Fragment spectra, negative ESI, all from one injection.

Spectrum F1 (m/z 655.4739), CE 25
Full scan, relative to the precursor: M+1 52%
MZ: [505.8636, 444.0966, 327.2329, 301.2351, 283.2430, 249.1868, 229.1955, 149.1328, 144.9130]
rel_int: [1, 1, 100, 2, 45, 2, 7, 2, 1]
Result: Ion formula C44H63O4-; adduct and structure open. Class: Fatty Acyls. Eluted at 2.8 min.
Annotated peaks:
- 229.1955 = C17H25-
- 283.2430 = C21H31-
- 327.2329 = C22H31O2-

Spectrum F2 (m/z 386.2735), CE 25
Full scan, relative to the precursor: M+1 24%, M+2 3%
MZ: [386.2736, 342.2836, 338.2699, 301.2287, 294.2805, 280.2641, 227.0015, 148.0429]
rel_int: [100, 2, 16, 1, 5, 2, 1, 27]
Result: Met-C16:0, CCCCCCCCCCCCCCCC(=O)NC(CCSC)C(=O)O or a close isomer (C21H41NO3S, [M-H]-). Class: Carboxylic acids and derivatives. Eluted at 2.8 min.
Annotated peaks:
- 148.0429 = C5H10NO2S-
- 280.2641 = C18H34NO-
- 294.2805 = C19H36NO- loss of C2H4O2S
- 338.2699 = C20H36NO3- loss of CH4S
- 342.2836 = C20H40NOS- loss of CO2
- 386.2736 = precursor
Candidates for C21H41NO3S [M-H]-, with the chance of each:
- Met-C16:0, CCCCCCCCCCCCCCCC(=O)NC(CCSC)C(=O)O (94%)
- none of these (6%)

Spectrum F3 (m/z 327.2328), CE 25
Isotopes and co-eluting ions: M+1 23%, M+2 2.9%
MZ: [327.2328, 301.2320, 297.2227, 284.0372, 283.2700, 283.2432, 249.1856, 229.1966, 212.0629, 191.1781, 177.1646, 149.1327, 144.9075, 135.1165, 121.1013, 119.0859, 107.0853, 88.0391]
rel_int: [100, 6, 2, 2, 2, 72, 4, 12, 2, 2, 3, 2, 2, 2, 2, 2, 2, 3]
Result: Ion formula C22H31O2-; adduct and structure open. Class: Fatty Acyls. May be an in-source fragment. Eluted at 2.9 min.
Annotated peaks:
- 177.1646 = C13H21-
- 229.1966 = C17H25- loss of C5H6O2
- 249.1856 = C16H25O2- loss of C6H6
- 283.2432 = C21H31- loss of CO2
- 327.2328 = precursor

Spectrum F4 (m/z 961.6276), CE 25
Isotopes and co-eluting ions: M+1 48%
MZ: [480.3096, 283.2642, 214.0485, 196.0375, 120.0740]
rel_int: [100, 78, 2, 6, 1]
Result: Ion formula C46H95N2O14P2-; adduct and structure open. Class: Glycerophospholipids. Eluted at 2.9 min.
Annotated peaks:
- 196.0375 = C5H11NO5P-
- 283.2642 = C18H35O2-
- 480.3096 = C23H47NO7P-

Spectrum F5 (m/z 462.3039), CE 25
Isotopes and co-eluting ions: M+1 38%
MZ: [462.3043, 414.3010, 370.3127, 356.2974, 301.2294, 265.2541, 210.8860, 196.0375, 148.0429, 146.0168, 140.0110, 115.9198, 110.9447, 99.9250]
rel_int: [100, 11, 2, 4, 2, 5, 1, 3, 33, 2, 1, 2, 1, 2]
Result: Ion C27H44NO3S-, likely [M-H]- of C27H45NO3S; structure open. Class: Carboxylic acids and derivatives. Eluted at 3.0 min.
Annotated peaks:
- 148.0429 = C5H10NO2S-
- 265.2541 = C18H33O-
- 414.3010 = C26H40NO3- loss of CH4S
- 462.3043 = precursor

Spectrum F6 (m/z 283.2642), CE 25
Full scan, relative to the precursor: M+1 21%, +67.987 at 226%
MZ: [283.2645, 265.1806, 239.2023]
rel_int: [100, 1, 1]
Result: Ion formula C18H35O2-; adduct and structure open. May be an in-source fragment. Eluted at 3.1 min.
Annotated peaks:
- 239.2023 = C15H27O2- loss of C3H8
- 283.2645 = precursor

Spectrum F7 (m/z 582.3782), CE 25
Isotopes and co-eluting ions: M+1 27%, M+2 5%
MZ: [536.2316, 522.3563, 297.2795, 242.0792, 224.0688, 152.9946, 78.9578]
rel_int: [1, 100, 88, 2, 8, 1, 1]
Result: Fragments are those of a lysophosphatidylcholine. Mass fits LPC 19:0, C27H56NO7P, as [M+HCOO]-. Branching and the place of the chain on the backbone are not determined. Eluted at 3.2 min.
Annotated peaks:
- 224.0688 = C7H15NO5P-
- 297.2795 = C19H37O2-
- 522.3563 = C26H53NO7P- loss of C2H4O2

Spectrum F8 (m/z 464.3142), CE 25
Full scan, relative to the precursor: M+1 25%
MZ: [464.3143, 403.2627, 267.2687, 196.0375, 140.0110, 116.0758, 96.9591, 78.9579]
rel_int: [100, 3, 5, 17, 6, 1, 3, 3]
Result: Ion formula C23H47NO6P-; adduct and structure open. Class: Glycerophospholipids. Eluted at 3.4 min.
Annotated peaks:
- 140.0110 = C2H7NO4P-
- 196.0375 = C5H11NO5P-
- 267.2687 = C18H35O-
- 403.2627 = C21H40O5P- loss of C2H7NO
- 464.3143 = precursor

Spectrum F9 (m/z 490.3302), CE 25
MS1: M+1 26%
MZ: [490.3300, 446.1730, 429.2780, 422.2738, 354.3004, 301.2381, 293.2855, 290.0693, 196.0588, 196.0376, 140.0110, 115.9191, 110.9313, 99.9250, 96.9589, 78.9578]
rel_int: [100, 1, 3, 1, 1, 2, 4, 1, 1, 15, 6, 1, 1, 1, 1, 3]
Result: Ion formula C25H49NO6P-; adduct and structure open. Class: Glycerophospholipids. Eluted at 3.4 min.
Annotated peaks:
- 140.0110 = C2H7NO4P-
- 196.0376 = C5H11NO5P-
- 293.2855 = C20H37O-
- 354.3004 = C21H40NO3-
- 429.2780 = C23H42O5P- loss of C2H7NO
- 490.3300 = precursor

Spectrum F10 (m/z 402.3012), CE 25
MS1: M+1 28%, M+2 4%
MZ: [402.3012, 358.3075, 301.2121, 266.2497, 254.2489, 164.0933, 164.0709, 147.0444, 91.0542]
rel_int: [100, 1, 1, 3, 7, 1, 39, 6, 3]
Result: Ion formula C25H40NO3-; adduct and structure open. Class: Carboxylic acids and derivatives. Eluted at 3.4 min.
Annotated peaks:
- 147.0444 = C9H7O2-
- 164.0709 = C9H10NO2-
- 254.2489 = C16H32NO-
- 402.3012 = precursor

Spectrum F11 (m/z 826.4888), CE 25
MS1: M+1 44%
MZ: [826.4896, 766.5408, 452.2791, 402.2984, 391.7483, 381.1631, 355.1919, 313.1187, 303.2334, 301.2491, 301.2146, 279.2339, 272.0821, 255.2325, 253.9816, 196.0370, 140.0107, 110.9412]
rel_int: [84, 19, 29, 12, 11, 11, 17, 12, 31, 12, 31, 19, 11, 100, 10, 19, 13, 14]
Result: Ion formula C43H73NO12P-; adduct and structure open. Class: Glycerophospholipids. Eluted at 3.5 min.
Annotated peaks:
- 140.0107 = C2H7NO4P-
- 196.0370 = C5H11NO5P-
- 255.2325 = C16H31O2-
- 272.0821 = C12H17O5P-•
- 303.2334 = C20H31O2-
- 355.1919 = C22H27O4-
- 381.1631 = C23H26O3P-
- 826.4896 = precursor

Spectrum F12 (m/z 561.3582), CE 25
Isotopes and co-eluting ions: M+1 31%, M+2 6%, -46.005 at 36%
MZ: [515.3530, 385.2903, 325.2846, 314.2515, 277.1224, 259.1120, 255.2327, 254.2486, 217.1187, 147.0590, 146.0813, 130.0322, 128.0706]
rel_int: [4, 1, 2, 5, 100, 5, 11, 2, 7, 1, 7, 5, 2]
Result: Ion formula C28H53N2O7S-; adduct and structure open. Eluted at 3.5 min.
Annotated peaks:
- 130.0322 = C5H8NOS-
- 146.0813 = C6H12NO3-
- 217.1187 = C9H17N2O4-
- 255.2327 = C16H31O2-
- 314.2515 = C18H36NOS-

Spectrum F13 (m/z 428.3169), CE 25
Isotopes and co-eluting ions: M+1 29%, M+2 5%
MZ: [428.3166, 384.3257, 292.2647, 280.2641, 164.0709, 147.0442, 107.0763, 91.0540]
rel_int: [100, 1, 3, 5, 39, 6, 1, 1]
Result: Ion formula C27H42NO3-; adduct and structure open. Class: Carboxylic acids and derivatives. Eluted at 3.6 min.
Annotated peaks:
- 147.0442 = C9H7O2-
- 164.0709 = C9H10NO2-
- 280.2641 = C18H34NO-
- 292.2647 = C19H34NO-
- 428.3166 = precursor

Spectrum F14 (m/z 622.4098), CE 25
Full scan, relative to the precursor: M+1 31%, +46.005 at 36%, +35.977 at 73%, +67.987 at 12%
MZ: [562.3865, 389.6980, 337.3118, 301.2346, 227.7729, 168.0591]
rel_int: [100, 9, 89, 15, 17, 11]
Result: [M+HCOO]- of LPC 22:1, C30H60NO7P (rule-based lipid annotation). The chain is known only by its carbons and double bonds. Eluted at 4.0 min.
Annotated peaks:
- 337.3118 = C22H41O2-
- 562.3865 = C29H57NO7P- loss of C2H4O2

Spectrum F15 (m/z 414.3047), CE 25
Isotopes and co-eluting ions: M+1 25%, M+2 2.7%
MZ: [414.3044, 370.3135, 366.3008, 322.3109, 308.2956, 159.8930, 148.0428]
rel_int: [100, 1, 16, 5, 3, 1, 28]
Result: N-Stearoyl Methionine, CCCCCCCCCCCCCCCCCC(=O)NC(CCSC)C(=O)O or a close isomer (C23H45NO3S, [M-H]-). Class: Carboxylic acids and derivatives. Eluted at 4.1 min.
Annotated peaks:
- 148.0428 = C5H10NO2S-
- 308.2956 = C20H38NO-
- 322.3109 = C21H40NO- loss of C2H4O2S
- 366.3008 = C22H40NO3- loss of CH4S
- 370.3135 = C22H44NOS- loss of CO2
- 414.3044 = precursor
Candidates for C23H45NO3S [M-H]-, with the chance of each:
- N-Stearoyl Methionine, CCCCCCCCCCCCCCCCCC(=O)NC(CCSC)C(=O)O (90%)
- none of these (10%)

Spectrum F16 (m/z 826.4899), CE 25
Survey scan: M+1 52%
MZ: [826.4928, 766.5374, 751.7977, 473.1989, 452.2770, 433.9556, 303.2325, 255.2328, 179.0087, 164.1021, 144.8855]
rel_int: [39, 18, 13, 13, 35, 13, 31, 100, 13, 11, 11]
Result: Ion formula C43H73NO12P-; adduct and structure open. Eluted at 4.2 min.
Annotated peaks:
- 255.2328 = C16H31O2-
- 303.2325 = C20H31O2-
- 452.2770 = C21H43NO7P-
- 826.4928 = precursor

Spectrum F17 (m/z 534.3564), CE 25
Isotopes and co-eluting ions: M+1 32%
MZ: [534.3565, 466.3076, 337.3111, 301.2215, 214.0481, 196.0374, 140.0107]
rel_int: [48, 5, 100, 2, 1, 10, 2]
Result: [M-H]- of LPE 22:1, C27H54NO7P (rule-based lipid annotation). The chain is known only by its carbons and double bonds. Eluted at 4.3 min.
Annotated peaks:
- 196.0374 = C5H11NO5P-
- 337.3111 = C22H41O2-
- 466.3076 = C26H45NO4P- loss of CH8O3
- 534.3565 = precursor

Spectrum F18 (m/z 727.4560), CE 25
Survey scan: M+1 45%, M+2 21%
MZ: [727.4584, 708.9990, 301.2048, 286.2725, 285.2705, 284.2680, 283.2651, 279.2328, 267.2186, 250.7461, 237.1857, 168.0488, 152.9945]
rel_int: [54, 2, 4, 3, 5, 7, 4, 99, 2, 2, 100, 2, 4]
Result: [M-H]- of PG 15:2_18:2, C39H69O10P (rule-based lipid annotation). Chain lengths come from the fragments; sn-positions and double-bond positions are open. Eluted at 4.3 min.
Annotated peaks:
- 237.1857 = C15H25O2-
- 279.2328 = C18H31O2-
- 727.4584 = precursor

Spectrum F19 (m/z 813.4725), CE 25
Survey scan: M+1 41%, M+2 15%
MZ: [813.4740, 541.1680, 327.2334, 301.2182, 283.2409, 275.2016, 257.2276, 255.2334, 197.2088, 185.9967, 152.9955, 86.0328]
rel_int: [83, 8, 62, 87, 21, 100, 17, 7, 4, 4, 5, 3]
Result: Level 3: PG 40:10 | C46H71O10P | [M-H]-. Eluted at 4.4 min.
Annotated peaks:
- 152.9955 = C3H6O5P-
- 255.2334 = C16H31O2-
- 257.2276 = C19H29-
- 275.2016 = C18H27O2-
- 327.2334 = C22H31O2-
- 813.4740 = precursor

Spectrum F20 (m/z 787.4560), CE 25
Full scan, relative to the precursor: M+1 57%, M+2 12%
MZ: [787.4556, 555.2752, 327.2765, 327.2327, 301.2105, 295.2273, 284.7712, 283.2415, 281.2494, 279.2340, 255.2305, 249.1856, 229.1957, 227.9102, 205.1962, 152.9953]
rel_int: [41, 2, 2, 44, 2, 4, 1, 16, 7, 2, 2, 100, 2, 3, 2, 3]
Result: Fragments are those of a phosphatidylglycerol (or its isomer BMP). Mass fits PG 16:3_22:6, C44H69O10P, as [M-H]-. Double-bond positions are not determined. Eluted at 4.4 min.
Annotated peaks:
- 249.1856 = C16H25O2-
- 295.2273 = C18H31O3-
- 327.2327 = C22H31O2-
- 787.4556 = precursor

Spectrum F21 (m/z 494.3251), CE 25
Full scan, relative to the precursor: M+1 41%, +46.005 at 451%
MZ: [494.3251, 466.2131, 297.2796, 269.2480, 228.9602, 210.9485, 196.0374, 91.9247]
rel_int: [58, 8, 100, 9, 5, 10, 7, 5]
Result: Lipid: LPE 19:0 (C24H50NO7P, [M-H]-). Branching and the place of the chain on the backbone are not determined. Eluted at 4.5 min.
Annotated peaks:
- 196.0374 = C5H11NO5P-
- 269.2480 = C17H33O2-
- 297.2796 = C19H37O2-
- 494.3251 = precursor

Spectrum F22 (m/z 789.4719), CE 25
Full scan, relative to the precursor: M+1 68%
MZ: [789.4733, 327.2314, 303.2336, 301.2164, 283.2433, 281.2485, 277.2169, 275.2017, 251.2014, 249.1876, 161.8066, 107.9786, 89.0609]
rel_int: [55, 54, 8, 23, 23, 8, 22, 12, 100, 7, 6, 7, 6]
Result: Ion C44H70O10P-, likely [M-H]- of C44H71O10P; structure open. Class: Glycerophospholipids. Eluted at 4.8 min.
Annotated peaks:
- 251.2014 = C16H27O2-
- 275.2017 = C18H27O2-
- 277.2169 = C18H29O2-
- 281.2485 = C18H33O2-
- 283.2433 = C21H31-
- 301.2164 = C20H29O2-
- 303.2336 = C20H31O2-
- 789.4733 = precursor

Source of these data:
Organism: Mus musculus
Instrument: Thermo Q Exactive Plus Orbitrap
Genotype: wild type
Material: liver
Treatment: 24 h fasting, no NAC
Method: negative mode, reversed phase C18
This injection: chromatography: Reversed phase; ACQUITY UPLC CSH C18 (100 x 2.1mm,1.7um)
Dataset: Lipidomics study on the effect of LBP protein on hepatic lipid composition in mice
